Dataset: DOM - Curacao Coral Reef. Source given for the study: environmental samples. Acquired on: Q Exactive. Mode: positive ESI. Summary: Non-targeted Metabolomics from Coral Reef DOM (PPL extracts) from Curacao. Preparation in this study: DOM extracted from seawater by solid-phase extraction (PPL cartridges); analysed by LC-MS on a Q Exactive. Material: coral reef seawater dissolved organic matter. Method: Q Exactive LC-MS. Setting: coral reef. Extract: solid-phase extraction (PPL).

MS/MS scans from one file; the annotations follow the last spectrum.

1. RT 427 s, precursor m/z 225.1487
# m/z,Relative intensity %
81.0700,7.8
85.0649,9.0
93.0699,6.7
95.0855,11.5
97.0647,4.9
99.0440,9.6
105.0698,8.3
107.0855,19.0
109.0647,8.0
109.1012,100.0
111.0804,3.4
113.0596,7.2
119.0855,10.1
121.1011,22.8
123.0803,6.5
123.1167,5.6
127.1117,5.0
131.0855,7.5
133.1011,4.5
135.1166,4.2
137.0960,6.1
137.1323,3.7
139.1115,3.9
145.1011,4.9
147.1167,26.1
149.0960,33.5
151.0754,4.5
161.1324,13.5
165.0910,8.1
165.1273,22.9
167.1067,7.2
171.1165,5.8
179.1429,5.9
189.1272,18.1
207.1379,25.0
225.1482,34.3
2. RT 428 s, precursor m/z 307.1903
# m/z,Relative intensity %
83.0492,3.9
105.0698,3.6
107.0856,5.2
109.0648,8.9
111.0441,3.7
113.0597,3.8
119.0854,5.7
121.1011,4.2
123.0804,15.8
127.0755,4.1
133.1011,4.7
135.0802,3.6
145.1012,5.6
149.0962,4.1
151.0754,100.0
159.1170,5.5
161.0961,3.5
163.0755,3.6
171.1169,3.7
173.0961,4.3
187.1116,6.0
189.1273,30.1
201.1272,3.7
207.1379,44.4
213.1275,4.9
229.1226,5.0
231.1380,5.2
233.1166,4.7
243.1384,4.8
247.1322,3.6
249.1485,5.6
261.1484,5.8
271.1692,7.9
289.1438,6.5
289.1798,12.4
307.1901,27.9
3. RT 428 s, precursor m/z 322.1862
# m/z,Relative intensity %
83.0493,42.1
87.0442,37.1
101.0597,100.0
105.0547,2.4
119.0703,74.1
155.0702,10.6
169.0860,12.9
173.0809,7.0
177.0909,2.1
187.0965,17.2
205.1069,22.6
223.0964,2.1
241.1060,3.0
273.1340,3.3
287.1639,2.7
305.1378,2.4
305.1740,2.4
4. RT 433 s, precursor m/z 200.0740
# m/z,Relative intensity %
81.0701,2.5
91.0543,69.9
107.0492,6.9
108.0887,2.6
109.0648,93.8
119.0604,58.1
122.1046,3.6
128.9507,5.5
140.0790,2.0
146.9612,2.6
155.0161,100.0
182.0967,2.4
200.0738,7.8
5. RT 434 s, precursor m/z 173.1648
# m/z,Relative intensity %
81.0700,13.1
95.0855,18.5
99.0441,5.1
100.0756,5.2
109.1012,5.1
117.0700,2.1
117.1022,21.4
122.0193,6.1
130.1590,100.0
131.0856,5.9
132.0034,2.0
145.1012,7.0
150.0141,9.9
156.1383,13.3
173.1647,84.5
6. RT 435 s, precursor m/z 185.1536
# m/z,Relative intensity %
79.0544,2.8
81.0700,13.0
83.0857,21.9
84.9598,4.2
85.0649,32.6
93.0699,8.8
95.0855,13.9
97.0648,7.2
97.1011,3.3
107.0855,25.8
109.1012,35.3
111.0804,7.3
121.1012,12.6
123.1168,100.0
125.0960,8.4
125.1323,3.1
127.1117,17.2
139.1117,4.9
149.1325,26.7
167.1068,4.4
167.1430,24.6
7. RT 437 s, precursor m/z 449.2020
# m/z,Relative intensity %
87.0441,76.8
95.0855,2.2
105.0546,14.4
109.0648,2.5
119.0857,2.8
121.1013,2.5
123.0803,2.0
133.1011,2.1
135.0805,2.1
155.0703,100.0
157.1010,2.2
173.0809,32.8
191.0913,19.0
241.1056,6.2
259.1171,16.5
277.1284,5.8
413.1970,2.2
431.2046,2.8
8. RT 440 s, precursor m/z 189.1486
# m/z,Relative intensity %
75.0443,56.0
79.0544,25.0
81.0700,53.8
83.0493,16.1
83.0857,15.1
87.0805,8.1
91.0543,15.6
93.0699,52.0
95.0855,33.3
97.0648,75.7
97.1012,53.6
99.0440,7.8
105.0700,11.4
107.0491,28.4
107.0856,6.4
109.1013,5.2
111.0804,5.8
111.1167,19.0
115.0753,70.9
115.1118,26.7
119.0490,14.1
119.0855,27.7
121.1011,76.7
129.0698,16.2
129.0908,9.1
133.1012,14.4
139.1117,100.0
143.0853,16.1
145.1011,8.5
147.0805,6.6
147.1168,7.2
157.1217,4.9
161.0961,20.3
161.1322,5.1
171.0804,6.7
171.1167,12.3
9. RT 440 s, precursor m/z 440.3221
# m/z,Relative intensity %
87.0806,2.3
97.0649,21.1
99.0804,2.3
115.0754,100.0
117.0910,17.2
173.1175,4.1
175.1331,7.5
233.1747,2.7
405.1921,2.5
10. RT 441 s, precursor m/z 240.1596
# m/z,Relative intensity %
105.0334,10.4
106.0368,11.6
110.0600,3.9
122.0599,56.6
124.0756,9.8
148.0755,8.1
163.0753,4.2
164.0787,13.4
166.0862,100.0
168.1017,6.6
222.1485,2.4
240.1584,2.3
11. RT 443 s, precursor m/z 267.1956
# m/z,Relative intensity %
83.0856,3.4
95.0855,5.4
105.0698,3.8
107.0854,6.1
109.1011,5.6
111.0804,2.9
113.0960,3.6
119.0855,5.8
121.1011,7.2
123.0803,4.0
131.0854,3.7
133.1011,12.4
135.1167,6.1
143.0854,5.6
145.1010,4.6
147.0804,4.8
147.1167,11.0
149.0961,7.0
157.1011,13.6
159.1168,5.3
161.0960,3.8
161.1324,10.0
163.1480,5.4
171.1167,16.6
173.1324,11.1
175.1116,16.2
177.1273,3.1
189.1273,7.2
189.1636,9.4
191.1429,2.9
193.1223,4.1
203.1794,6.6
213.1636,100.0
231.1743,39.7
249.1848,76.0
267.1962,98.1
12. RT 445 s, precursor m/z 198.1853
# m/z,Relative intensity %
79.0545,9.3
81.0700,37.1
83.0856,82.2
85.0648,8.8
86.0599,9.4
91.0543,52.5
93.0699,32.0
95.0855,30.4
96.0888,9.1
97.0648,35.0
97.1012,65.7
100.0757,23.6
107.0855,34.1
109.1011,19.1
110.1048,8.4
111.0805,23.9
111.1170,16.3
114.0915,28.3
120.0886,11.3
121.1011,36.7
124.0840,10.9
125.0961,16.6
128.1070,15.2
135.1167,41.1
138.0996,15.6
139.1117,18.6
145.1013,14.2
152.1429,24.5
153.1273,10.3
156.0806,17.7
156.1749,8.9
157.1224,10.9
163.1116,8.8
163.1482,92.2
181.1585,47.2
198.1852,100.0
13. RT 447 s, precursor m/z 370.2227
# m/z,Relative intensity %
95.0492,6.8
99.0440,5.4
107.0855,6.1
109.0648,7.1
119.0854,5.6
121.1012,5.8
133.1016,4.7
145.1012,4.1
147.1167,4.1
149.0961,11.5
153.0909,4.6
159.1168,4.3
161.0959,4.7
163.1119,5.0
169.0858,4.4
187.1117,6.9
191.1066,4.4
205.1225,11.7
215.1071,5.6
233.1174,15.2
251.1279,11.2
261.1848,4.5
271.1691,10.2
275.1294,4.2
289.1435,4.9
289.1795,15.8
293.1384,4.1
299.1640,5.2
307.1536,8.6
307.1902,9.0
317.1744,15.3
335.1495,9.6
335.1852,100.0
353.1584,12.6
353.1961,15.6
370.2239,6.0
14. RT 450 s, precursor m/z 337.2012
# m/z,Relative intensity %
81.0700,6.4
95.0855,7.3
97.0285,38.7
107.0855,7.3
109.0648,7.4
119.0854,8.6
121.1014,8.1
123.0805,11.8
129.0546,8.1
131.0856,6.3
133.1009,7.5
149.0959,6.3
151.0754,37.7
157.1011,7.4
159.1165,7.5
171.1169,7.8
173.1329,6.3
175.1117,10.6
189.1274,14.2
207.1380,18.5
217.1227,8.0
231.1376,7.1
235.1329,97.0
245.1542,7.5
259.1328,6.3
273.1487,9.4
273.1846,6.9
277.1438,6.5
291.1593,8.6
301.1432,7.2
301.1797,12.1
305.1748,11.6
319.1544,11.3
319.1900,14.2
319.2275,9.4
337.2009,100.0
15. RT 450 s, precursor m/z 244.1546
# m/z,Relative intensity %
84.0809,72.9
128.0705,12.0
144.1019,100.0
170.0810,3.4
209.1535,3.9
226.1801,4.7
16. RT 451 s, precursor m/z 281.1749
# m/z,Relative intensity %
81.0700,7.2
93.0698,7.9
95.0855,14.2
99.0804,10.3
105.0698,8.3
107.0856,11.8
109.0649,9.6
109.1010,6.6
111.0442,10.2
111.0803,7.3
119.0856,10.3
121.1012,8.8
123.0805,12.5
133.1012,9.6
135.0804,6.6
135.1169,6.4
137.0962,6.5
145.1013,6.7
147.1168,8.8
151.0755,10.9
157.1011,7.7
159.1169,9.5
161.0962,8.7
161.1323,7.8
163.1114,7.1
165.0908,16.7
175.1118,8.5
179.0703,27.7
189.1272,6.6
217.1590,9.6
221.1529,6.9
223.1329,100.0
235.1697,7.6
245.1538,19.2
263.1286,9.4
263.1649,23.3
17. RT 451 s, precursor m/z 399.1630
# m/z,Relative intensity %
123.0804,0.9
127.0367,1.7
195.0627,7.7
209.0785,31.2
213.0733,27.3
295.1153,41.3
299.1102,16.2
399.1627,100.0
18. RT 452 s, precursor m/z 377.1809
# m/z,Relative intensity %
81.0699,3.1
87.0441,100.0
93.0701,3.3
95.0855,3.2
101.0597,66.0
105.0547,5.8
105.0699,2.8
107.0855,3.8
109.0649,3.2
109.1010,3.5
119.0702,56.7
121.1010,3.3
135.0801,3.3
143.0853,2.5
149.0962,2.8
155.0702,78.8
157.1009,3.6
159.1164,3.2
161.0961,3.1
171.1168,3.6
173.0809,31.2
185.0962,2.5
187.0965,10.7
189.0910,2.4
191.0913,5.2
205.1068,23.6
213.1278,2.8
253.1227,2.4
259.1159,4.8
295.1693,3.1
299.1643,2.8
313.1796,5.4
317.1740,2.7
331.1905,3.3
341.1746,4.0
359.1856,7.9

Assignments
1 (225.1487): Level 3: related to the [M+H]+ ion of 7-methylidene-10-oxo-4-propan-2-ylundec-5-enoic acid, C=C(C=CC(CCC(=O)O)C(C)C)CCC(C)=O, with -C2H4 (-28.0313 Da). So [M+H]+ of C13H20O3. Treat the relationship as a lead only.
Assigned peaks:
  81.0700 C6H9+
  85.0649 C5H9O+
  93.0699 C7H9+
  95.0855 C7H11+
  97.0647 C6H9O+
  99.0440 C5H7O2+
  105.0698 C8H9+
  107.0855 C8H11+
  109.0647 C7H9O+
  109.1012 C8H13+
  111.0804 C7H11O+
  113.0596 C6H9O2+
  119.0855 C9H11+
  121.1011 C9H13+
  123.0803 C8H11O+
  127.1117 C8H15O+
  131.0855 C10H11+
  133.1011 C10H13+
  135.1166 C10H15+
  137.0960 C9H13O+
  139.1115 C9H15O+
  145.1011 C11H13+
  147.1167 C11H15+
  149.0960 C10H13O+
  151.0754 C9H11O2+
  161.1324 C12H17+
  165.0910 C10H13O2+
  165.1273 C11H17O+
  167.1067 C10H15O2+
  171.1165 C13H15+
  189.1272 C13H17O+
  207.1379 C13H19O2+
  225.1482 C13H21O3+ precursor
2 (307.1903): Composition C18H27O4+; not identified further. Confidence 1.00.
Assigned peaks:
  107.0856 C8H11+
  109.0648 C7H9O+
  119.0854 C9H11+
  121.1011 C9H13+
  123.0804 C8H11O+
  127.0755 C7H11O2+
  133.1011 C10H13+
  145.1012 C11H13+
  149.0962 C10H13O+
  151.0754 C9H11O2+
  159.1170 C12H15+
  173.0961 C12H13O+
  187.1116 C13H15O+
  189.1273 C13H17O+
  207.1379 C13H19O2+
  213.1275 C15H17O+
  229.1226 C15H17O2+
  231.1380 C15H19O2+
  233.1166 C14H17O3+
  243.1384 C16H19O2+
  249.1485 C15H21O3+
  261.1484 C16H21O3+
  271.1692 C18H23O2+
  289.1798 C18H25O3+
  307.1901 C18H27O4+ precursor
3 (322.1862): Likely formula C14H24O7 ([M+NH4]+, ion C14H28NO7+). Confidence 0.99.
Assigned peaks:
  83.0493 C5H7O+
  87.0442 C4H7O2+
  101.0597 C5H9O2+
  119.0703 C5H11O3+
  155.0702 C8H11O3+
  169.0860 C9H13O3+
  173.0809 C8H13O4+
  187.0965 C9H15O4+
  205.1069 C9H17O5+
Ranked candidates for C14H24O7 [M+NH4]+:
  0.14 COC(=O)CC(C)OC(=O)CC(C)OC(=O)CC(C)OC
  0.86 other
4 (200.0740): Composition C9H14NO2S+; not identified further. Likely class: Benzene and substituted derivatives. Confidence 1.00.
Assigned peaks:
  91.0543 C7H7+
  107.0492 C7H7O+
  109.0648 C7H9O+
  155.0161 C7H7O2S+
  200.0738 C9H14NO2S+ precursor
5 (173.1648): Likely formula C9H20N2O ([M+H]+, ion C9H21N2O+). Likely class: Organic carbonic acids and derivatives. Confidence 0.99.
Assigned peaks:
  81.0700 C6H9+
  95.0855 C7H11+
  100.0756 C5H10NO+
  109.1012 C8H13+
  117.1022 C5H13N2O+
  130.1590 C8H20N+
  156.1383 C9H18NO+
  173.1647 C9H21N2O+ precursor
Ranked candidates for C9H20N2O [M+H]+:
  0.37 1,1-dibutylurea, CCCCN(CCCC)C(N)=O
  0.63 other
6 (185.1536): Likely formula C11H20O2 ([M+H]+, ion C11H21O2+).
Assigned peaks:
  81.0700 C6H9+
  83.0857 C6H11+
  85.0649 C5H9O+
  93.0699 C7H9+
  95.0855 C7H11+
  97.0648 C6H9O+
  107.0855 C8H11+
  109.1012 C8H13+
  111.0804 C7H11O+
  121.1012 C9H13+
  123.1168 C9H15+
  125.0960 C8H13O+
  127.1117 C8H15O+
  139.1117 C9H15O+
  149.1325 C11H17+
  167.1430 C11H19O+
7 (449.2020): Composition C20H33O11+; not identified further. Likely class: Carboxylic acids and derivatives. Confidence 1.00.
Assigned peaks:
  87.0441 C4H7O2+
  105.0546 C4H9O3+
  155.0703 C8H11O3+
  173.0809 C8H13O4+
  191.0913 C8H15O5+
  259.1171 C12H19O6+
  277.1284 C12H21O7+
8 (189.1486): Likely formula C10H20O3 ([M+H]+, ion C10H21O3+). Confidence 0.99.
Assigned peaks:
  75.0443 C3H7O2+
  79.0544 C6H7+
  81.0700 C6H9+
  83.0493 C5H7O+
  83.0857 C6H11+
  87.0805 C5H11O+
  91.0543 C7H7+
  93.0699 C7H9+
  95.0855 C7H11+
  97.0648 C6H9O+
  97.1012 C7H13+
  99.0440 C5H7O2+
  105.0700 C8H9+
  107.0856 C8H11+
  109.1013 C8H13+
  111.0804 C7H11O+
  111.1167 C8H15+
  115.0753 C6H11O2+
  115.1118 C7H15O+
  119.0855 C9H11+
  121.1011 C9H13+
  129.0908 C7H13O2+
  139.1117 C9H15O+
  157.1217 C9H17O2+
Ranked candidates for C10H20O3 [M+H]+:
  0.15 methyl (3r)-3-hydroxynonanoate, CCCCCCC(O)CC(=O)OC
  0.85 other
9 (440.3221): Likely formula C21H42O8 ([M+NH4]+, ion C21H46NO8+). Likely class: Organooxygen compounds. Confidence 0.99.
Assigned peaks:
  97.0649 C6H9O+
  115.0754 C6H11O2+
  117.0910 C6H13O2+
  173.1175 C9H17O3+
  175.1331 C9H19O3+
Ranked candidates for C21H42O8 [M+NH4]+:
  0.13 CC(O)COC(C)COC(C)COC(C)COC(C)COC(C)COCC1CO1 (in silico)
  0.87 other
10 (240.1596): Likely formula C13H21NO3 ([M+H]+, ion C13H22NO3+).
Assigned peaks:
  105.0334 C7H5O+
  122.0599 C7H8NO+
  124.0756 C7H10NO+
  163.0753 C10H11O2+
  166.0862 C9H12NO2+
  168.1017 C9H14NO2+
  240.1584 C13H22NO3+ precursor
11 (267.1956): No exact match. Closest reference: aphidicolin, CC1(CO)C(O)CCC2(C)C1CCC1CC3CC12CCC3(O)CO ([M+H-H2O]+ 321.2424), shifted by -54.0470 (-C4H6). Ion formula C16H27O3+. Treat the relationship as a lead only.
Assigned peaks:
  95.0855 C7H11+
  105.0698 C8H9+
  107.0854 C8H11+
  109.1011 C8H13+
  119.0855 C9H11+
  121.1011 C9H13+
  131.0854 C10H11+
  133.1011 C10H13+
  135.1167 C10H15+
  143.0854 C11H11+
  145.1010 C11H13+
  147.1167 C11H15+
  149.0961 C10H13O+
  161.1324 C12H17+
  171.1167 C13H15+
  173.1324 C13H17+
  189.1273 C13H17O+
  203.1794 C15H23+
  213.1636 C16H21+
  231.1743 C16H23O+
  249.1848 C16H25O2+
  267.1962 C16H27O3+ precursor
12 (198.1853): Composition C12H24NO+; not identified further.
Assigned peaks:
  79.0545 C6H7+
  81.0700 C6H9+
  83.0856 C6H11+
  85.0648 C5H9O+
  86.0599 C4H8NO+
  91.0543 C7H7+
  93.0699 C7H9+
  95.0855 C7H11+
  97.0648 C6H9O+
  97.1012 C7H13+
  100.0757 C5H10NO+
  107.0855 C8H11+
  109.1011 C8H13+
  111.0805 C7H11O+
  111.1170 C8H15+
  114.0915 C6H12NO+
  121.1011 C9H13+
  125.0961 C8H13O+
  128.1070 C7H14NO+
  135.1167 C10H15+
  139.1117 C9H15O+
  152.1429 C10H18N+
  153.1273 C10H17O+
  156.1749 C10H22N+
  163.1482 C12H19+
  181.1585 C12H21O+
  198.1852 C12H24NO+ precursor
13 (370.2227): Likely formula C19H28O6 ([M+NH4]+, ion C19H32NO6+).
Assigned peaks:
  95.0492 C6H7O+
  99.0440 C5H7O2+
  107.0855 C8H11+
  109.0648 C7H9O+
  119.0854 C9H11+
  121.1012 C9H13+
  133.1016 C10H13+
  145.1012 C11H13+
  147.1167 C11H15+
  149.0961 C10H13O+
  153.0909 C9H13O2+
  159.1168 C12H15+
  161.0959 C11H13O+
  163.1119 C11H15O+
  169.0858 C9H13O3+
  187.1117 C13H15O+
  191.1066 C12H15O2+
  205.1225 C13H17O2+
  251.1279 C14H19O4+
  261.1848 C17H25O2+
  271.1691 C18H23O2+
  289.1435 C17H21O4+
  289.1795 C18H25O3+
  293.1384 C16H21O5+
  299.1640 C19H23O3+
  307.1536 C17H23O5+
  307.1902 C18H27O4+
  317.1744 C19H25O4+
  335.1852 C19H27O5+
  353.1961 C19H29O6+
  370.2239 C19H32NO6+ precursor
14 (337.2012): Composition C19H29O5+; not identified further.
Assigned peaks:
  81.0700 C6H9+
  95.0855 C7H11+
  97.0285 C5H5O2+
  107.0855 C8H11+
  109.0648 C7H9O+
  119.0854 C9H11+
  121.1014 C9H13+
  123.0805 C8H11O+
  129.0546 C6H9O3+
  131.0856 C10H11+
  133.1009 C10H13+
  149.0959 C10H13O+
  151.0754 C9H11O2+
  157.1011 C12H13+
  159.1165 C12H15+
  171.1169 C13H15+
  173.1329 C13H17+
  175.1117 C12H15O+
  189.1274 C13H17O+
  207.1380 C13H19O2+
  217.1227 C14H17O2+
  231.1376 C15H19O2+
  235.1329 C14H19O3+
  245.1542 C16H21O2+
  259.1328 C16H19O3+
  273.1487 C17H21O3+
  273.1846 C18H25O2+
  277.1438 C16H21O4+
  291.1593 C17H23O4+
  301.1797 C19H25O3+
  305.1748 C18H25O4+
  319.1900 C19H27O4+
  337.2009 C19H29O5+ precursor
15 (244.1546): Icaridin acid, C12H21NO4, [M+H]+, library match (level 2). SMILES CC(CC)OC(=O)N1CCCCC1CC(=O)O.
Assigned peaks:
  84.0809 C5H10N+ tetrahydropyridinium (piperidine type)
  128.0705 C6H10NO2+
  144.1019 C7H14NO2+ (piece *N1CCCCC1CC(=O)O)
  170.0810 C8H12NO3+ (piece *C(=O)N1CCCCC1CC(=O)O)
16 (281.1749): Composition C16H25O4+; not identified further. Confidence 0.99.
Assigned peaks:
  81.0700 C6H9+
  93.0698 C7H9+
  95.0855 C7H11+
  99.0804 C6H11O+
  105.0698 C8H9+
  107.0856 C8H11+
  109.0649 C7H9O+
  109.1010 C8H13+
  111.0442 C6H7O2+
  111.0803 C7H11O+
  119.0856 C9H11+
  121.1012 C9H13+
  123.0805 C8H11O+
  133.1012 C10H13+
  135.0804 C9H11O+
  135.1169 C10H15+
  137.0962 C9H13O+
  145.1013 C11H13+
  147.1168 C11H15+
  151.0755 C9H11O2+
  159.1169 C12H15+
  161.0962 C11H13O+
  161.1323 C12H17+
  163.1114 C11H15O+
  165.0908 C10H13O2+
  175.1118 C12H15O+
  179.0703 C10H11O3+
  189.1272 C13H17O+
  217.1590 C15H21O+
  221.1529 C14H21O2+
  223.1329 C13H19O3+
  235.1697 C15H23O2+
  245.1538 C16H21O2+
  263.1649 C16H23O3+
17 (399.1630): Likely formula C17H28O9 ([M+Na]+, ion C17H28NaO9+). Likely class: Carboxylic acids and derivatives. Confidence 0.99.
Assigned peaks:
  127.0367 C4H8NaO3+
  195.0627 C8H12NaO4+
  209.0785 C9H14NaO4+
  213.0733 C8H14NaO5+
  295.1153 C13H20NaO6+
  299.1102 C12H20NaO7+
  399.1627 C17H28NaO9+ precursor
Ranked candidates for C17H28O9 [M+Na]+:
  0.20 COC(=O)CC(C)OC(=O)CC(C)OC(=O)CC(C)OC(=O)CC(C)O (in silico)
  0.80 other
18 (377.1809): Likely formula C17H28O9 ([M+H]+, ion C17H29O9+). Likely class: Carboxylic acids and derivatives.
Assigned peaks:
  87.0441 C4H7O2+
  101.0597 C5H9O2+
  105.0547 C4H9O3+
  119.0702 C5H11O3+
  155.0702 C8H11O3+
  173.0809 C8H13O4+
  187.0965 C9H15O4+
  191.0913 C8H15O5+
  205.1068 C9H17O5+
